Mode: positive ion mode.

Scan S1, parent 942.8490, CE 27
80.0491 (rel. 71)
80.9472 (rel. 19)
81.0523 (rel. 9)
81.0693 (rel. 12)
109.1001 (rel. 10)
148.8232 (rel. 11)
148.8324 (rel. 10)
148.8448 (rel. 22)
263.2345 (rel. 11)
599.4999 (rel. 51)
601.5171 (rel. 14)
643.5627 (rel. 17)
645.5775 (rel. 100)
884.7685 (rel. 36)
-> Composition C60H112NO6+; not identified further. Likely class: Glycerolipids. Estimated probability 0.98. Eluted at 15.4 min.
Peak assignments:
- 81.0693: C6H9+
- 109.1001: C8H13+
- 263.2345: C18H31O+
- 599.4999: C39H67O4+
- 601.5171: C39H69O4+
- 643.5627: C42H75O4+
- 645.5775: C42H77O4+
- 884.7685: C56H102NO6+ (C4H10 lost)

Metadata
Source: Helicoverpa armigera
Mass spectrometer: Thermo Fusion Tribrid Orbitrap
Medium: artificial diet
Method: positive mode
Treatment: artificial diet (control)
Material: whole larvae
Time: late response (48 h)
Sample: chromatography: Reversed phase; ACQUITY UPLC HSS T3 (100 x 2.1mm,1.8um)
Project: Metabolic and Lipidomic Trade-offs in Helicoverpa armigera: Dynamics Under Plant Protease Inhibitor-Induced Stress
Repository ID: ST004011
